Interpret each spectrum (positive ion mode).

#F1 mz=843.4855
strong (>30%): 83.0498 [C5H7O+] 101.0602 [C5H9O2+] 174.1127 [C8H16NO3+]
medium (5-30%): 87.0447 [C4H7O2+] 88.0763 [C4H10NO+] 98.0969 [C6H12N+] 100.0762 [C5H10NO+] 116.0709 [C5H10NO2+] 127.0755 [C7H11O2+] 132.1022 [C6H14NO2+] 142.0868 [C7H12NO2+] 145.0862 [C7H13O3+] 156.1022 [C8H14NO2+]
weak (<5%): 84.0815 101.0844 109.0649 114.0917 115.0997 175.1154
Annotation?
Ion formula C42H71N2O15+; adduct and structure open. It comes off at 5.1 min.

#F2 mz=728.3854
strong (>30%): 83.0497 [C5H7O+] 88.0762 [C4H10NO+] 174.1127 [C8H16NO3+] 344.1707 [C16H26NO7+]
medium (5-30%): 85.0291 [C4H5O2+] 98.0969 [C6H12N+] 109.0652 [C7H9O+] 114.0914 [C6H12NO+] 116.0709 [C5H10NO2+] 156.1024 [C8H14NO2+] 171.0653 [C8H11O4+] 217.0423 258.1341 [C12H20NO5+] 345.1741 728.3825 [C36H58NO14+ precursor]
weak (<5%): 74.0971 84.0814 87.0445 100.0763 [C5H10NO+] 147.8148 175.1162 302.1608 [C14H24NO6+]
What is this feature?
Ion formula C36H58NO14+; adduct and structure open. Class: Organooxygen compounds. It comes off at 5.1 min.

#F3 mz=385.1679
strong (>30%): 156.0810 [C11H10N+] 185.1075 [C12H13N2+]
medium (5-30%): 93.0704 [C7H9+] 165.0917 [C10H13O2+] 184.0993 186.1109 242.0941 [C12H17ClNO2+ (loss of C10H9N)] 349.1909 [C22H25N2O2+ (loss of HCl)]
weak (<5%): 74.0969 [C4H12N+] 133.0650 144.0816 157.0848 158.0969 [C11H12N+] 177.0909 350.1949
Best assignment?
Best ion formula, uncertain: C22H26ClN2O2+. It comes off at 5.1 min.

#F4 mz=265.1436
strong (>30%): 105.0703 [C8H9+ (loss of C7H12O4)] 159.1169 [C12H15+ (loss of C3H6O4)] 183.1171 [C14H15+ (loss of CH6O4)] 201.1281 [C14H17O+ (loss of CH2O2 + H2O)] 219.1380 [C14H19O2+ (loss of CH2O2)] 229.1223 [C15H17O2+ (loss of 2 H2O)] 265.1436 [C15H21O4+ precursor]
medium (5-30%): 81.0705 [C6H9+ (loss of C9H12O4)] 93.0702 [C7H9+ (loss of C8H12O4)] 95.0860 [C7H11+ (loss of C8H10O4)] 107.0859 [C8H11+ (loss of C7H10O4)] 119.0856 [C9H11+ (loss of C6H10O4)] 131.0856 [C10H11+ (loss of C5H10O4)] 143.0854 [C11H11+ (loss of C4H10O4)] 145.1017 [C11H13+ (loss of C4H8O4)] 147.1165 [C11H15+ (loss of C4H6O4)] 149.0597 [C9H9O2+ (loss of C6H12O2)] 157.1014 [C12H13+ (loss of C3H8O4)] 159.0813 [C11H11O+ (loss of C4H10O3)] 161.1324 [C12H17+ (loss of C3H4O4)] 173.1329 [C13H17+ (loss of C2H4O4)] 247.1324 [C15H19O3+ (loss of H2O)]
What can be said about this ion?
C15H21O4+; most likely C15H20O4 as [M+H]+. No structure assigned. Class: Prenol lipids. It comes off at 5.3 min.
Possible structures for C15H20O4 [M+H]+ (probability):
- Burrodin, C=C1C(=O)OC2CC(C)C3C(O)CC(=O)C3(C)CC12: 0.24
- C=C1CCC2C(C)=CCC3C(OC(=O)C3(O)CO)C12: 0.05
- something else: 0.71

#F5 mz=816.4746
strong (>30%): 83.0497 [C5H7O+] 101.0602 [C5H9O2+] 109.0651 [C7H9O+] 174.1127 [C8H16NO3+]
medium (5-30%): 88.0761 [C4H10NO+] 115.0389 [C5H7O3+] 115.0758 [C6H11O2+] 116.0710 [C5H10NO2+] 127.0754 [C7H11O2+] 145.0857 [C7H13O3+] 156.1017 [C8H14NO2+] 200.7914 219.9548 328.8648 454.9544 558.7030
weak (<5%): 58.0657 [C3H8N+] 77.9795
Best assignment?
C41H70NO15+; most likely C41H69NO15 as [M+H]+. No structure assigned. It comes off at 5.3 min.

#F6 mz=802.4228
strong (>30%): 83.0497 [C5H7O+] 109.0652 [C7H9O+] 127.0756 [C7H11O2+] 174.1127 [C8H16NO3+]
medium (5-30%): 81.0703 [C6H9+] 88.0762 [C4H10NO+] 101.0237 [C4H5O3+] 116.0707 [C5H10NO2+] 119.0341 [C4H7O4+] 128.0786 156.1016 [C8H14NO2+] 303.3174
weak (<5%): 58.0660 84.0530 85.0287 89.0782 98.0969 [C6H12N+] 101.0602 [C5H9O2+] 109.0280 110.0681 159.0652 [C7H11O4+] 201.0748
Annotation?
Ion formula C39H64NO16+; adduct and structure open. Class: Carboxylic acids and derivatives. It comes off at 5.3 min.

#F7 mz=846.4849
strong (>30%): 83.0497 [C5H7O+] 101.0601 [C5H9O2+] 174.1126 [C8H16NO3+]
medium (5-30%): 88.0762 [C4H10NO+] 98.0969 [C6H12N+] 116.0711 [C5H10NO2+] 127.0755 [C7H11O2+] 132.1020 [C6H14NO2+] 145.0861 [C7H13O3+] 156.1020 [C8H14NO2+]
weak (<5%): 73.0527 84.0812 87.0447 100.0761 114.0917 115.0992 175.1159 540.3187 [C28H46NO9+] 846.4855 [C42H72NO16+ precursor]
Which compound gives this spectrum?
Ion formula C42H72NO16+; adduct and structure open. Class: Organooxygen compounds. It comes off at 5.4 min.

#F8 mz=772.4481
strong (>30%): 83.0497 [C5H7O+] 127.0756 [C7H11O2+]
medium (5-30%): 81.0705 [C6H9+] 109.0652 [C7H9O+] 174.1126 [C8H16NO3+]
weak (<5%): 71.0498 85.0289 85.0653 128.0789 156.1020
Which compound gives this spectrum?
Ion formula C39H66NO14+; adduct and structure open. It comes off at 5.4 min.

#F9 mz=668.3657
strong (>30%): 100.0761 [C5H10NO+] 261.1599 [C15H21N2O2+]
medium (5-30%): 86.0969 [C5H12N+] 120.0810 [C8H10N+] 233.1655 [C14H21N2O+] 289.1544 [C16H21N2O3+] 402.2371
weak (<5%): 140.9288 262.1609 267.1342 326.7034 380.2198 551.2501
What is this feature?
C35H50N5O8+; most likely C35H49N5O8 as [M+H]+. No structure assigned. It comes off at 5.4 min.

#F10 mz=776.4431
strong (>30%): 109.0652 [C7H9O+] 174.1126 [C8H16NO3+]
medium (5-30%): 83.0497 [C5H7O+] 88.0762 [C4H10NO+] 156.1020 [C8H14NO2+] 201.1122 [C10H17O4+]
weak (<5%): 57.0343 58.0658 79.0548 81.0705 98.0967 [C6H12N+] 100.0760 110.0685 114.0915 116.0708 [C5H10NO2+] 127.0757 132.1016 175.1163
What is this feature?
Ion formula C38H66NO15+; adduct and structure open. It comes off at 5.5 min.

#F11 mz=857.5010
strong (>30%): 83.0497 [C5H7O+] 101.0602 [C5H9O2+] 174.1126 [C8H16NO3+]
medium (5-30%): 88.0762 [C4H10NO+] 98.0969 [C6H12N+] 116.0709 [C5H10NO2+] 127.0755 [C7H11O2+] 132.1022 [C6H14NO2+] 145.0860 [C7H13O3+] 156.1021 [C8H14NO2+]
weak (<5%): 73.0529 84.0814 [C5H10N+] 87.0447 [C4H7O2+] 100.0762 [C5H10NO+] 101.0840 114.0916 [C6H12NO+] 115.0997 175.1158 713.4187
Identity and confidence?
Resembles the [M+H]+ spectrum of Spiramycin (COC1C(O)CC(=O)OC(C)CC=CC=CC(OC2CCC(N(C)C)C(C)O2)C(C)CC(CC=O)C1OC1OC(C)C(OC2CC(C)(O)C(O)C(C)O2)C(N(C)C)C1O, m/z 843.5213); the precursor differs by +O -H2. (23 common, 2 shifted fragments) Ion C43H73N2O15+, neutral C43H72N2O15. Reads as CH2 oxidized to a carbonyl. The link is tentative. It comes off at 5.5 min.

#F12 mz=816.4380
strong (>30%): 109.0652 [C7H9O+] 115.0393 [C5H7O3+] 174.1126 [C8H16NO3+]
medium (5-30%): 83.0498 [C5H7O+] 87.0444 [C4H7O2+] 88.0762 [C4H10NO+] 98.0968 [C6H12N+] 127.0757 [C7H11O2+] 215.0913 [C10H15O5+]
weak (<5%): 58.0659 79.0546 81.0704 84.0814 110.0685 116.0709 [C5H10NO2+] 132.1019 133.0488 156.1023 [C8H14NO2+] 175.1156 221.1328 221.1537
Best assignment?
Ion formula C40H66NO16+; adduct and structure open. It comes off at 5.5 min.

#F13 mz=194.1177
strong (>30%): 135.0442 [C8H7O2+ (loss of C3H9N)] 138.0663 194.1175 [C11H16NO2+ precursor]
medium (5-30%): 58.0658 [C3H8N+ (loss of C8H8O2)] 89.0603 107.0854 [C8H11+ (loss of C3H5NO2)] 141.9697 170.9734
weak (<5%): 128.9866 137.0974 149.0601 [C9H9O2+ (loss of C2H7N)] 170.9970
Annotation?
C11H16NO2+; most likely C11H15NO2 as [M+H]+. No structure assigned. It comes off at 5.5 min.
Possible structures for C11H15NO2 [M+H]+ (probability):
- 1,3-Benzodioxolylbutanamine, CCC(N)Cc1ccc2c(c1)OCO2: 0.08
- CNC(C)Cc1cccc(C(=O)O)c1 (in silico): 0.03
- something else: 0.89

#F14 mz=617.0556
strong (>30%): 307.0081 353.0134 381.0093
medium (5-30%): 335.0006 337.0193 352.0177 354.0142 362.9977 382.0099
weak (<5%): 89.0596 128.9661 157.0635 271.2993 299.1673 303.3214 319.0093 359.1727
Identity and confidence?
Unknown. It comes off at 5.6 min.

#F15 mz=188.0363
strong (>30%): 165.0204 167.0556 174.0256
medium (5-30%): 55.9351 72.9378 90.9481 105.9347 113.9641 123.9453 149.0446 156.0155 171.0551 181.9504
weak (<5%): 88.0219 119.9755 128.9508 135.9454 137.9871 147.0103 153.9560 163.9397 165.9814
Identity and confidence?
Not annotated. It comes off at 5.6 min.

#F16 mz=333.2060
strong (>30%): 95.0860 [C7H11+] 105.0703 [C8H9+] 107.0859 [C8H11+] 111.0807 [C7H11O+] 119.0858 [C9H11+] 121.1014 [C9H13+] 133.1013 [C10H13+] 145.1012 [C11H13+ (loss of C9H16O4)] 147.1169 [C11H15+ (loss of C9H14O4)] 175.1482 [C13H19+ (loss of C7H10O4)] 187.1482 [C14H19+ (loss of C6H10O4)] 205.1587 [C14H21O+ (loss of C6H8O3)]
medium (5-30%): 81.0705 [C6H9+] 93.0704 [C7H9+] 109.1015 [C8H13+] 111.0444 [C6H7O2+] 131.0857 [C10H11+] 159.1168 [C12H15+ (loss of C8H14O4)] 257.1536 [C17H21O2+ (loss of C3H8O2)] 285.1848 [C19H25O2+ (loss of CH4O2)] 297.1848 [C20H25O2+ (loss of 2 H2O)] 333.2064 [C20H29O4+ precursor]
What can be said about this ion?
Ion formula C20H29O4+; adduct and structure open. It comes off at 5.7 min.
Possible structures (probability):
- Andrographolide, C=C1CCC2C(C)(CO)C(O)CCC2(C)C1CC=C1C(=O)OCC1O as [M+H-H2O]+: 0.30
- Dehydroandrographolide, C=C1CCC2C(C)(CO)C(O)CCC2(C)C1CC=C1C=COC1=O as [M+H]+: 0.16
- C=C1CCC2C(C)(CO)C(O)CCC2(C)C1CC(O)C1=CCOC1=O as [M+H-H2O]+: 0.13
- C=C1CCC2C3(C)COC3CCC2(C)C1CC=C1C(=O)OCC1O as [M+H]+: 0.04
- C=C1CC(C)(CO)C2CC(O)CCC2(C)C1CC=C1C(=O)OCC1O as [M+H-H2O]+: 0.03
- something else: 0.34

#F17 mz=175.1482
strong (>30%): 119.0857 [C9H11+ (loss of C4H8)] 133.1012 [C10H13+ (loss of C3H6)] 175.1481 [C13H19+ precursor]
medium (5-30%): 69.0704 [C5H9+ (loss of C8H10)] 81.0704 [C6H9+ (loss of C7H10)] 91.0547 [C7H7+ (loss of C6H12)] 105.0702 [C8H9+ (loss of C5H10)] 147.1167 [C11H15+ (loss of C2H4)] 161.1325 [C12H17+ (loss of CH2)]
weak (<5%): 55.0549 [C4H7+ (loss of C9H12)] 83.0860 93.0702 [C7H9+ (loss of C6H10)] 95.0858 [C7H11+ (loss of C6H8)] 107.0857 [C8H11+ (loss of C5H8)] 129.0701 131.0854 [C10H11+ (loss of C3H8)] 132.0807 134.1046 146.1085 147.0548 147.0808 160.1247
What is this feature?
Ion formula C13H19+; adduct and structure open. Co-elutes with F16, which gives this ion as a fragment: possibly formed in the source. It comes off at 5.7 min.

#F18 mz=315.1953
strong (>30%): 81.0704 [C6H9+] 93.0704 [C7H9+] 95.0860 [C7H11+] 105.0703 [C8H9+] 107.0859 [C8H11+] 109.1015 [C8H13+] 111.0808 [C7H11O+] 119.0858 [C9H11+ (loss of C11H16O3)] 121.1013 [C9H13+ (loss of C11H14O3)] 131.0857 [C10H11+ (loss of C10H16O3)] 133.1013 [C10H13+ (loss of C10H14O3)] 145.1012 [C11H13+ (loss of C9H14O3)] 257.1536 [C17H21O2+ (loss of C3H6O)] 285.1850 [C19H25O2+ (loss of CH2O)] 297.1848 [C20H25O2+ (loss of H2O)] 315.1954 [C20H27O3+ precursor]
medium (5-30%): 177.0909 [C11H13O2+ (loss of C9H14O)] 187.1480 [C14H19+ (loss of C6H8O3)] 203.1068 [C13H15O2+ (loss of C7H12O)] 211.1481 [C16H19+ (loss of C4H8O3)] 227.1065 [C15H15O2+ (loss of C5H12O)] 255.1377 [C17H19O2+ (loss of C3H8O)]
What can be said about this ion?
Ion formula C20H27O3+; adduct and structure open. Class: Prenol lipids. It comes off at 5.7 min.

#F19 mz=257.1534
strong (>30%): 93.0703 [C7H9+ (loss of C10H12O2)] 95.0859 [C7H11+ (loss of C10H10O2)] 211.1480 [C16H19+ (loss of CH2O2)] 257.1534 [C17H21O2+ precursor]
medium (5-30%): 79.0547 [C6H7+ (loss of C11H14O2)] 81.0704 [C6H9+ (loss of C11H12O2)] 91.0546 [C7H7+ (loss of C10H14O2)] 105.0702 [C8H9+ (loss of C9H12O2)] 117.0702 [C9H9+ (loss of C8H12O2)] 119.0857 [C9H11+ (loss of C8H10O2)] 131.0856 [C10H11+ (loss of C7H10O2)] 133.1013 [C10H13+ (loss of C7H8O2)] 145.1011 [C11H13+ (loss of C6H8O2)] 147.1167 [C11H15+ (loss of C6H6O2)] 155.0854 [C12H11+ (loss of C5H10O2)] 163.0752 [C10H11O2+ (loss of C7H10)] 169.1012 [C13H13+ (loss of C4H8O2)] 171.1169 [C13H15+ (loss of C4H6O2)] 177.0910 [C11H13O2+ (loss of C6H8)] 201.0909 [C13H13O2+ (loss of C4H8)] 215.1069 [C14H15O2+ (loss of C3H6)] 239.1431 [C17H19O+ (loss of H2O)]
Annotation?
Ion formula C17H21O2+; adduct and structure open. It comes off at 5.7 min.

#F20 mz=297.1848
strong (>30%): 105.0703 [C8H9+ (loss of C12H16O2)] 119.0859 [C9H11+ (loss of C11H14O2)] 133.1013 [C10H13+ (loss of C10H12O2)] 227.1067 [C15H15O2+ (loss of C5H10)] 297.1849 [C20H25O2+ precursor]
medium (5-30%): 81.0704 [C6H9+] 93.0704 [C7H9+] 95.0860 [C7H11+] 107.0858 [C8H11+ (loss of C12H14O2)] 111.0444 [C6H7O2+ (loss of C14H18)] 121.1013 [C9H13+ (loss of C11H12O2)] 131.0858 [C10H11+ (loss of C10H14O2)] 145.1013 [C11H13+ (loss of C9H12O2)] 157.1014 [C12H13+ (loss of C8H12O2)] 159.1169 [C12H15+ (loss of C8H10O2)] 169.1011 [C13H13+ (loss of C7H12O2)] 173.1324 [C13H17+ (loss of C7H8O2)] 181.1011 [C14H13+ (loss of C6H12O2)] 195.1171 [C15H15+ (loss of C5H10O2)] 213.0909 [C14H13O2+ (loss of C6H12)] 241.1224 [C16H17O2+ (loss of C4H8)] 255.1382 [C17H19O2+ (loss of C3H6)]
Identity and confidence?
Ion formula C20H25O2+; adduct and structure open. It comes off at 5.7 min.

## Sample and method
Mass spectrometer: Q Exactive HF
Preparation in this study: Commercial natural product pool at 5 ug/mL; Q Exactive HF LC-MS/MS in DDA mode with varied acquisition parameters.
Dose: 5 ug/mL
Method: DDA, isolation window setting 2
Material: commercial natural products pool
Study: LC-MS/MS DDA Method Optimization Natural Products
